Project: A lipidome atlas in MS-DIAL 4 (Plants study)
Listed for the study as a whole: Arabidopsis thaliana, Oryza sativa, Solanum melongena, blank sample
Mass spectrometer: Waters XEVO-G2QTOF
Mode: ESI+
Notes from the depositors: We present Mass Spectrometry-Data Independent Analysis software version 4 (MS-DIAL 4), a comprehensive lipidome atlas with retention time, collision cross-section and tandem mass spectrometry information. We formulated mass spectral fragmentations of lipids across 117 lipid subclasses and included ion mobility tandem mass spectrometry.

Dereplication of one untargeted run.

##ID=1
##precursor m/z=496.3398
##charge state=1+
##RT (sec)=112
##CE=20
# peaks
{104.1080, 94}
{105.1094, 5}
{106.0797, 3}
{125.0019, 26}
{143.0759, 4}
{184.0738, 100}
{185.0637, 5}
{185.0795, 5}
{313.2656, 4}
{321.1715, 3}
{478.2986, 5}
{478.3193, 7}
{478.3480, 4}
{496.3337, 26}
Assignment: lysophosphatidylcholine; LPC 16:0; C24H50NO7P; [M+H]+. The spectrum gives chain length, not branching or attachment site.
Peak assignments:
m/z 104.1080 C5H14NO+
m/z 184.0738 C5H15NO4P+

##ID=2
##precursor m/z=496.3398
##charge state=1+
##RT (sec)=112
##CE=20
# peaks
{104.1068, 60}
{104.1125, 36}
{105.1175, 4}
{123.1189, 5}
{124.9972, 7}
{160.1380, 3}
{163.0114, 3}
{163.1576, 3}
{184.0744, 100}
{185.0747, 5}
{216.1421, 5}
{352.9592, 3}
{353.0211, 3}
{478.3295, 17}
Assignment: [M+H]+ of LPC 16:0, C24H50NO7P (rule-based lipid annotation). Branching and the place of the chain on the backbone are not determined.
Peak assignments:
m/z 104.1068 C5H14NO+
m/z 184.0744 C5H15NO4P+
m/z 478.3295 C24H49NO6P+ loss of H2O

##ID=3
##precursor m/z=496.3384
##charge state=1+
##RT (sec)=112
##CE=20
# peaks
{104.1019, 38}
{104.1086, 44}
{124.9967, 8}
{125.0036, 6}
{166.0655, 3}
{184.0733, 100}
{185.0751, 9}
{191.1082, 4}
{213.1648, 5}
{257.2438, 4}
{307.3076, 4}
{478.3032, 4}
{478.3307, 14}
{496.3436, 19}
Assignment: Fragments are those of a lysophosphatidylcholine. Mass fits LPC 16:0, C24H50NO7P, as [M+H]+.
Peak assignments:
m/z 184.0733 C5H15NO4P+
m/z 191.1082 C12H15O2+
m/z 213.1648 C16H21+
m/z 478.3307 C24H49NO6P+ loss of H2O
m/z 496.3436 precursor

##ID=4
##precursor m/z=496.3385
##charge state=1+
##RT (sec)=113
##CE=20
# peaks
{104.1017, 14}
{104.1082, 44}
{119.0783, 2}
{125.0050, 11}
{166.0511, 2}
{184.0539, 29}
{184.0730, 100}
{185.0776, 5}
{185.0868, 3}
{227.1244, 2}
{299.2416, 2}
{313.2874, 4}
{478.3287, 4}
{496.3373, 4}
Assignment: Lipid: LPC 16:0 (C24H50NO7P, [M+H]+).
Peak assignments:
m/z 104.1082 C5H14NO+
m/z 184.0730 C5H15NO4P+
m/z 496.3373 precursor

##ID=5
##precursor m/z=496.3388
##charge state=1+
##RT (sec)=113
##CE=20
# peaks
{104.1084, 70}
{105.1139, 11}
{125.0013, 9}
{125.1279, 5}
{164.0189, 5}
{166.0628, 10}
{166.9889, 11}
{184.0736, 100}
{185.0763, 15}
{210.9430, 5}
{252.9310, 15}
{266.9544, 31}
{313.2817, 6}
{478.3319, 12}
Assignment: Level 3: LPC 16:0 | C24H50NO7P | [M+H]+.
Peak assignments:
m/z 104.1084 C5H14NO+
m/z 125.0013 C2H6O4P+
m/z 166.0628 C5H13NO3P+
m/z 166.9889 C7H4O3P+
m/z 184.0736 C5H15NO4P+
m/z 478.3319 C24H49NO6P+ loss of H2O

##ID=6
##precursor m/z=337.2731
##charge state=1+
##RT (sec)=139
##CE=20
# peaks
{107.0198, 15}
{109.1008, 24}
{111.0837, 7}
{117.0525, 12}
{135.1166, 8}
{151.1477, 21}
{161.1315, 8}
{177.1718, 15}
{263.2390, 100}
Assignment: Ion formula C21H37O3+; adduct and structure open. Class: Fatty Acyls. May be an in-source fragment. (p = 1.00).
Peak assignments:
m/z 109.1008 C8H13+
m/z 151.1477 C11H19+
m/z 263.2390 C18H31O+ loss of C3H6O2

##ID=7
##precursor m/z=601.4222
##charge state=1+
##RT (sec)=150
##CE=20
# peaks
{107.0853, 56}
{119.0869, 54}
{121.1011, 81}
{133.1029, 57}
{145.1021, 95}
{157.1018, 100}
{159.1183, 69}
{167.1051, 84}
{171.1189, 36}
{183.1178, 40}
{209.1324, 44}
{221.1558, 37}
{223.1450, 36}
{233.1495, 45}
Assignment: Ion formula C40H57O4+; adduct and structure open. Class: Prenol lipids. (p = 1.00).
Peak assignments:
m/z 107.0853 C8H11+
m/z 119.0869 C9H11+
m/z 145.1021 C11H13+
m/z 157.1018 C12H13+
m/z 159.1183 C12H15+
m/z 183.1178 C14H15+
m/z 209.1324 C16H17+
m/z 221.1558 C14H21O2+

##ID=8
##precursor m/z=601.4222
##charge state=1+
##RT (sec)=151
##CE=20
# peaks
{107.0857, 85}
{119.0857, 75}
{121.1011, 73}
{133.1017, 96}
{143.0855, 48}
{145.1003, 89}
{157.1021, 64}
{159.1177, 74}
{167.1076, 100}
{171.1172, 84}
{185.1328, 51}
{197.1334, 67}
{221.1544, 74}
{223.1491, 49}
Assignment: Ion formula C40H57O4+; adduct and structure open. Class: Prenol lipids. (p = 1.00).
Peak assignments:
m/z 107.0857 C8H11+
m/z 119.0857 C9H11+
m/z 133.1017 C10H13+
m/z 143.0855 C11H11+
m/z 157.1021 C12H13+
m/z 159.1177 C12H15+
m/z 167.1076 C10H15O2+
m/z 171.1172 C13H15+
m/z 185.1328 C14H17+
m/z 197.1334 C15H17+
m/z 221.1544 C14H21O2+
m/z 223.1491 C17H19+

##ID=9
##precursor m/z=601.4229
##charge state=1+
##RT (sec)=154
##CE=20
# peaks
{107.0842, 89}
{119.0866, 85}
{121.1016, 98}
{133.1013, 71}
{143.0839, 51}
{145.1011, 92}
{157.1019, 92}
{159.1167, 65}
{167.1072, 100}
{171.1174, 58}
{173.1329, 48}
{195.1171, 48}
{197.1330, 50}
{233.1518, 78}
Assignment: Ion formula C40H57O4+; adduct and structure open. Class: Prenol lipids. (p = 1.00).
Peak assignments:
m/z 119.0866 C9H11+
m/z 133.1013 C10H13+
m/z 145.1011 C11H13+
m/z 157.1019 C12H13+
m/z 159.1167 C12H15+
m/z 167.1072 C10H15O2+
m/z 171.1174 C13H15+
m/z 173.1329 C13H17+
m/z 195.1171 C15H15+
m/z 197.1330 C15H17+

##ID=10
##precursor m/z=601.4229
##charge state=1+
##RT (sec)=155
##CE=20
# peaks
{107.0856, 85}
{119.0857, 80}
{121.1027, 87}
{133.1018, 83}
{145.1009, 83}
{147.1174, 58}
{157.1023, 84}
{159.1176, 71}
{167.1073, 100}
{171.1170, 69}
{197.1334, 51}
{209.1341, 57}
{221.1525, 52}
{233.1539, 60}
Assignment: Ion formula C40H57O4+; adduct and structure open. Class: Prenol lipids. (p = 1.00).
Peak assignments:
m/z 107.0856 C8H11+
m/z 119.0857 C9H11+
m/z 133.1018 C10H13+
m/z 145.1009 C11H13+
m/z 147.1174 C11H15+
m/z 157.1023 C12H13+
m/z 159.1176 C12H15+
m/z 167.1073 C10H15O2+
m/z 171.1170 C13H15+
m/z 197.1334 C15H17+
m/z 209.1341 C16H17+
m/z 233.1539 C15H21O2+

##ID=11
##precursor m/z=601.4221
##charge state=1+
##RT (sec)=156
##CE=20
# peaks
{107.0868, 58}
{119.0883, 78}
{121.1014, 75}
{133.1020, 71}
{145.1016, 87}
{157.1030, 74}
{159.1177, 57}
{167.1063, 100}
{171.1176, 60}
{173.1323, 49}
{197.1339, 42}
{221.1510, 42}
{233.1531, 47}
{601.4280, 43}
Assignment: Ion formula C40H57O4+; adduct and structure open. Class: Prenol lipids. (p = 1.00).
Peak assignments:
m/z 107.0868 C8H11+
m/z 133.1020 C10H13+
m/z 145.1016 C11H13+
m/z 159.1177 C12H15+
m/z 167.1063 C10H15O2+
m/z 171.1176 C13H15+
m/z 173.1323 C13H17+
m/z 197.1339 C15H17+
m/z 233.1531 C15H21O2+
m/z 601.4280 precursor

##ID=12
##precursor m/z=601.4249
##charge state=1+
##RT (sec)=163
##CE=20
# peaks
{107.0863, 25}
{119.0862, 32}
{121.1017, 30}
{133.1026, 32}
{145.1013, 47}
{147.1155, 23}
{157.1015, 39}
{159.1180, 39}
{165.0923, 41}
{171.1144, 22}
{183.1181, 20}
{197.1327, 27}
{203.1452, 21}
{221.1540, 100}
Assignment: Ion formula C40H57O4+; adduct and structure open. Class: Prenol lipids. (p = 1.00).
Peak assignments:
m/z 107.0863 C8H11+
m/z 119.0862 C9H11+
m/z 133.1026 C10H13+
m/z 145.1013 C11H13+
m/z 157.1015 C12H13+
m/z 159.1180 C12H15+
m/z 165.0923 C10H13O2+
m/z 183.1181 C14H15+
m/z 197.1327 C15H17+
m/z 203.1452 C14H19O+
m/z 221.1540 C14H21O2+

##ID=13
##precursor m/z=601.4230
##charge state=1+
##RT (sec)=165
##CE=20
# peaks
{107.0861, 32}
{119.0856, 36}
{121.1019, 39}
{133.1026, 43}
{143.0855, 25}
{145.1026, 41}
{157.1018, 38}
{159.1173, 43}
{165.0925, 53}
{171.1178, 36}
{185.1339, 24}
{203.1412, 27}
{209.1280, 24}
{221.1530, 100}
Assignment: Ion formula C40H57O4+; adduct and structure open. Class: Prenol lipids. (p = 1.00).
Peak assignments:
m/z 107.0861 C8H11+
m/z 119.0856 C9H11+
m/z 133.1026 C10H13+
m/z 143.0855 C11H11+
m/z 145.1026 C11H13+
m/z 157.1018 C12H13+
m/z 159.1173 C12H15+
m/z 165.0925 C10H13O2+
m/z 171.1178 C13H15+
m/z 185.1339 C14H17+
m/z 221.1530 C14H21O2+

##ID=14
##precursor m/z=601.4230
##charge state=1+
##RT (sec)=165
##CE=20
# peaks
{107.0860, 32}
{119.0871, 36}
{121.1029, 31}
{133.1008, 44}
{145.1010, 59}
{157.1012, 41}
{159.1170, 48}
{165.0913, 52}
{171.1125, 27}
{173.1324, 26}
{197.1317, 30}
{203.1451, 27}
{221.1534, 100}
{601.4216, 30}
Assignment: Ion formula C40H57O4+; adduct and structure open. Class: Prenol lipids. (p = 1.00).
Peak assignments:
m/z 107.0860 C8H11+
m/z 119.0871 C9H11+
m/z 133.1008 C10H13+
m/z 145.1010 C11H13+
m/z 157.1012 C12H13+
m/z 159.1170 C12H15+
m/z 165.0913 C10H13O2+
m/z 173.1324 C13H17+
m/z 203.1451 C14H19O+
m/z 221.1534 C14H21O2+
m/z 601.4216 precursor

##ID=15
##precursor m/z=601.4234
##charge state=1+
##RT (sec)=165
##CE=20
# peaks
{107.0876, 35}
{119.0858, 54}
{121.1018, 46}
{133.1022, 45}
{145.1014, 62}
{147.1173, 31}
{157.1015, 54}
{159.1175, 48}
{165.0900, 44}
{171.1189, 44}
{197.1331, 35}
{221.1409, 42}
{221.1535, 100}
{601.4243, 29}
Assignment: Ion formula C40H57O4+; adduct and structure open. Class: Prenol lipids. (p = 0.99).
Peak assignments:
m/z 119.0858 C9H11+
m/z 133.1022 C10H13+
m/z 145.1014 C11H13+
m/z 147.1173 C11H15+
m/z 157.1015 C12H13+
m/z 159.1175 C12H15+
m/z 197.1331 C15H17+
m/z 221.1535 C14H21O2+
m/z 601.4243 precursor

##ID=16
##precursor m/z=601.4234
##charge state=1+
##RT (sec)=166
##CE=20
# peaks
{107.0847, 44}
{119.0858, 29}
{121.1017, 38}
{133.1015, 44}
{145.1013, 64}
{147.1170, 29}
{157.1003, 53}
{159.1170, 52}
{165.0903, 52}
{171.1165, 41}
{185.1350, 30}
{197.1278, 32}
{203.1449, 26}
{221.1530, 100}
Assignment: Ion formula C40H57O4+; adduct and structure open. Class: Prenol lipids. (p = 1.00).
Peak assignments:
m/z 119.0858 C9H11+
m/z 133.1015 C10H13+
m/z 145.1013 C11H13+
m/z 147.1170 C11H15+
m/z 159.1170 C12H15+
m/z 171.1165 C13H15+
m/z 203.1449 C14H19O+
m/z 221.1530 C14H21O2+

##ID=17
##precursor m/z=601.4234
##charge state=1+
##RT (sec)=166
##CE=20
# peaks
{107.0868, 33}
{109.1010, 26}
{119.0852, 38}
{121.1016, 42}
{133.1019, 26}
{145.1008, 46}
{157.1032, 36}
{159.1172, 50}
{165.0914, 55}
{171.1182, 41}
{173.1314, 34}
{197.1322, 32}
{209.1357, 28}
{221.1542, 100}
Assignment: Ion formula C40H57O4+; adduct and structure open. Class: Prenol lipids. (p = 1.00).
Peak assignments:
m/z 107.0868 C8H11+
m/z 109.1010 C8H13+
m/z 119.0852 C9H11+
m/z 133.1019 C10H13+
m/z 145.1008 C11H13+
m/z 159.1172 C12H15+
m/z 165.0914 C10H13O2+
m/z 171.1182 C13H15+
m/z 197.1322 C15H17+
m/z 221.1542 C14H21O2+

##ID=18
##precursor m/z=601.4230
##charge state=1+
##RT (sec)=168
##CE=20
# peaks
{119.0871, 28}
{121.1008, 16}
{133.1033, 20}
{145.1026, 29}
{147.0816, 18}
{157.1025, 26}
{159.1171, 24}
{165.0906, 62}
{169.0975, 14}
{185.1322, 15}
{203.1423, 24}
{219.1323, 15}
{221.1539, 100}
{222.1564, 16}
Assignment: Ion formula C40H57O4+; adduct and structure open. Class: Prenol lipids. (p = 1.00).
Peak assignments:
m/z 119.0871 C9H11+
m/z 145.1026 C11H13+
m/z 147.0816 C10H11O+
m/z 157.1025 C12H13+
m/z 159.1171 C12H15+
m/z 165.0906 C10H13O2+
m/z 185.1322 C14H17+
m/z 221.1539 C14H21O2+

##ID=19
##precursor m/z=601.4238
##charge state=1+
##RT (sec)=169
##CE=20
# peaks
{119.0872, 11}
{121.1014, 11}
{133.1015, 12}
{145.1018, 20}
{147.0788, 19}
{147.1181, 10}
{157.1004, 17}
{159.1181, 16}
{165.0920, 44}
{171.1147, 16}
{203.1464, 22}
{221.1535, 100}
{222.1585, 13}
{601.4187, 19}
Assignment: Ion formula C40H57O4+; adduct and structure open. Class: Prenol lipids. (p = 1.00).
Peak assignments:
m/z 119.0872 C9H11+
m/z 133.1015 C10H13+
m/z 145.1018 C11H13+
m/z 147.1181 C11H15+
m/z 159.1181 C12H15+
m/z 165.0920 C10H13O2+
m/z 221.1535 C14H21O2+

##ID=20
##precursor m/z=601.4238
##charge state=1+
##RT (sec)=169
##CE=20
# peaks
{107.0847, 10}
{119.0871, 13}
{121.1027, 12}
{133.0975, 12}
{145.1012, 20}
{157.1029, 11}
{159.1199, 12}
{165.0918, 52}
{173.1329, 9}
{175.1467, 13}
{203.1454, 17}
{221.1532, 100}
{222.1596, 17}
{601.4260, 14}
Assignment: Ion formula C40H57O4+; adduct and structure open. Class: Prenol lipids. (p = 1.00).
Peak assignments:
m/z 119.0871 C9H11+
m/z 145.1012 C11H13+
m/z 157.1029 C12H13+
m/z 165.0918 C10H13O2+
m/z 173.1329 C13H17+
m/z 221.1532 C14H21O2+
m/z 601.4260 precursor

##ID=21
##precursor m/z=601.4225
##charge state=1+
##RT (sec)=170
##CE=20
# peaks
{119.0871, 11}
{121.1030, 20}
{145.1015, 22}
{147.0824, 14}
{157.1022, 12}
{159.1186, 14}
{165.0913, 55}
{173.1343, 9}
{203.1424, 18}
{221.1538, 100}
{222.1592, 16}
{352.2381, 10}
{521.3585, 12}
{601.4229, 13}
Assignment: Ion formula C40H57O4+; adduct and structure open. Class: Prenol lipids. (p = 1.00).
Peak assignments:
m/z 119.0871 C9H11+
m/z 145.1015 C11H13+
m/z 157.1022 C12H13+
m/z 159.1186 C12H15+
m/z 165.0913 C10H13O2+
m/z 173.1343 C13H17+
m/z 221.1538 C14H21O2+
m/z 601.4229 precursor

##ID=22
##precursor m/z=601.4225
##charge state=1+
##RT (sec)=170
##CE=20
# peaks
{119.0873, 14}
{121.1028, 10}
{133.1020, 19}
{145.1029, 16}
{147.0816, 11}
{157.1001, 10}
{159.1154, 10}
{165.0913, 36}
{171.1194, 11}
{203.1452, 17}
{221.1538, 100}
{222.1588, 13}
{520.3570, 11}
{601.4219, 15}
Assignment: Ion formula C40H57O4+; adduct and structure open. Class: Prenol lipids. (p = 1.00).
Peak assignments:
m/z 133.1020 C10H13+
m/z 145.1029 C11H13+
m/z 147.0816 C10H11O+
m/z 165.0913 C10H13O2+
m/z 203.1452 C14H19O+
m/z 221.1538 C14H21O2+
m/z 520.3570 C34H48O4+•
m/z 601.4219 precursor

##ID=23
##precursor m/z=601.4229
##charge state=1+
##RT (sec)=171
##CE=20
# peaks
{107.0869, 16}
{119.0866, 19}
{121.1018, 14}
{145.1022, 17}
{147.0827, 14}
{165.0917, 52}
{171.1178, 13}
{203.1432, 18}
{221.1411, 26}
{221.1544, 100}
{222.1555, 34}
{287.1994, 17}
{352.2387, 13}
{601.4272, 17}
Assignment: Ion formula C40H57O4+; adduct and structure open. Class: Prenol lipids. (p = 1.00).
Peak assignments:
m/z 107.0869 C8H11+
m/z 119.0866 C9H11+
m/z 145.1022 C11H13+
m/z 165.0917 C10H13O2+
m/z 171.1178 C13H15+
m/z 203.1432 C14H19O+
m/z 221.1544 C14H21O2+
m/z 352.2387 C24H32O2+•
m/z 601.4272 precursor

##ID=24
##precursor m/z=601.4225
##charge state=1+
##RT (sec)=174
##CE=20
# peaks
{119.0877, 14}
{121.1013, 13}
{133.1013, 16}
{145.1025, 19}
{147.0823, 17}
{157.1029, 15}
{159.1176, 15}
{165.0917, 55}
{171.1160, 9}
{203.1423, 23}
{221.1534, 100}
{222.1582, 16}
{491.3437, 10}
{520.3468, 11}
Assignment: Ion formula C40H57O4+; adduct and structure open. Class: Prenol lipids. (p = 1.00).
Peak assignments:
m/z 133.1013 C10H13+
m/z 145.1025 C11H13+
m/z 157.1029 C12H13+
m/z 159.1176 C12H15+
m/z 165.0917 C10H13O2+
m/z 221.1534 C14H21O2+

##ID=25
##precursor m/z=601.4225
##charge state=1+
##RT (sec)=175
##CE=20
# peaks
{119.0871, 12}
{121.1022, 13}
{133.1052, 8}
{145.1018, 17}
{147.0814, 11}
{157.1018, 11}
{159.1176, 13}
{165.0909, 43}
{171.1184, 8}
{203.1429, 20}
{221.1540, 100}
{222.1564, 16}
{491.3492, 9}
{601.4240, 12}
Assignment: Ion formula C40H57O4+; adduct and structure open. Class: Prenol lipids. (p = 1.00).
Peak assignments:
m/z 119.0871 C9H11+
m/z 145.1018 C11H13+
m/z 147.0814 C10H11O+
m/z 157.1018 C12H13+
m/z 159.1176 C12H15+
m/z 165.0909 C10H13O2+
m/z 171.1184 C13H15+
m/z 203.1429 C14H19O+
m/z 221.1540 C14H21O2+
m/z 601.4240 precursor

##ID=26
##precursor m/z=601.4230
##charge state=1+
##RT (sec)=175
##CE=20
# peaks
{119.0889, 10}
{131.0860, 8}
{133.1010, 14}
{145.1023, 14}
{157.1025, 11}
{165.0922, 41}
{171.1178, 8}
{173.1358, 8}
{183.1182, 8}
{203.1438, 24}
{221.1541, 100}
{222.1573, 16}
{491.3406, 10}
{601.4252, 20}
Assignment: Ion formula C40H57O4+; adduct and structure open. Class: Prenol lipids. (p = 1.00).
Peak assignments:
m/z 131.0860 C10H11+
m/z 133.1010 C10H13+
m/z 145.1023 C11H13+
m/z 157.1025 C12H13+
m/z 165.0922 C10H13O2+
m/z 171.1178 C13H15+
m/z 183.1182 C14H15+
m/z 203.1438 C14H19O+
m/z 221.1541 C14H21O2+
m/z 601.4252 precursor

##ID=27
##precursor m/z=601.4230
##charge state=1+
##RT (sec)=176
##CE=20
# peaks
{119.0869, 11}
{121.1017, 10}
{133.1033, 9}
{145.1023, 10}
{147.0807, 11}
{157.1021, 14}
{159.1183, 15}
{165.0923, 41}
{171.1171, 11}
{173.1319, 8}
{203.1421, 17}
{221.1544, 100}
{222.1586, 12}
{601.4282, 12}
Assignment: Ion formula C40H57O4+; adduct and structure open. Class: Prenol lipids. (p = 1.00).
Peak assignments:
m/z 119.0869 C9H11+
m/z 145.1023 C11H13+
m/z 147.0807 C10H11O+
m/z 157.1021 C12H13+
m/z 159.1183 C12H15+
m/z 165.0923 C10H13O2+
m/z 171.1171 C13H15+
m/z 221.1544 C14H21O2+
m/z 601.4282 precursor

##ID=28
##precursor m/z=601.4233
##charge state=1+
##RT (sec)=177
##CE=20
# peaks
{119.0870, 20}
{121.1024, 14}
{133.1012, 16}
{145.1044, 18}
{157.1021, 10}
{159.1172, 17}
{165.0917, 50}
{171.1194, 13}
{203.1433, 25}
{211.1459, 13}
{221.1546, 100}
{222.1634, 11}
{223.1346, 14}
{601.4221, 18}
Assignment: Ion formula C40H57O4+; adduct and structure open. Class: Prenol lipids. (p = 1.00).
Peak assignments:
m/z 119.0870 C9H11+
m/z 133.1012 C10H13+
m/z 157.1021 C12H13+
m/z 159.1172 C12H15+
m/z 165.0917 C10H13O2+
m/z 203.1433 C14H19O+
m/z 221.1546 C14H21O2+
m/z 222.1634 C14H22O2+•
m/z 223.1346 C13H19O3+
m/z 601.4221 precursor

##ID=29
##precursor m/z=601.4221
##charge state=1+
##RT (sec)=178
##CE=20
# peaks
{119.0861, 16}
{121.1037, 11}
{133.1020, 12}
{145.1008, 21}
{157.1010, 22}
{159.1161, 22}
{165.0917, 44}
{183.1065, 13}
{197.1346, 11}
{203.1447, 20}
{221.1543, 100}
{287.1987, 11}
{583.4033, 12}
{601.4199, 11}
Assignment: Ion formula C40H57O4+; adduct and structure open. Class: Prenol lipids. (p = 1.00).
Peak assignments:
m/z 119.0861 C9H11+
m/z 133.1020 C10H13+
m/z 145.1008 C11H13+
m/z 157.1010 C12H13+
m/z 165.0917 C10H13O2+
m/z 197.1346 C15H17+
m/z 203.1447 C14H19O+
m/z 221.1543 C14H21O2+

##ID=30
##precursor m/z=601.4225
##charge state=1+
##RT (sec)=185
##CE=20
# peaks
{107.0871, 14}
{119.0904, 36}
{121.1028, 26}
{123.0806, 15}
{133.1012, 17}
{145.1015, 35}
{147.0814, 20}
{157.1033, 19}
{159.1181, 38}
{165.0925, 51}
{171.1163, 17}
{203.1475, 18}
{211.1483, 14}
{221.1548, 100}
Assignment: Ion formula C40H57O4+; adduct and structure open. Class: Prenol lipids. (p = 1.00).
Peak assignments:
m/z 107.0871 C8H11+
m/z 123.0806 C8H11O+
m/z 133.1012 C10H13+
m/z 145.1015 C11H13+
m/z 147.0814 C10H11O+
m/z 159.1181 C12H15+
m/z 165.0925 C10H13O2+
m/z 171.1163 C13H15+
m/z 211.1483 C16H19+
m/z 221.1548 C14H21O2+
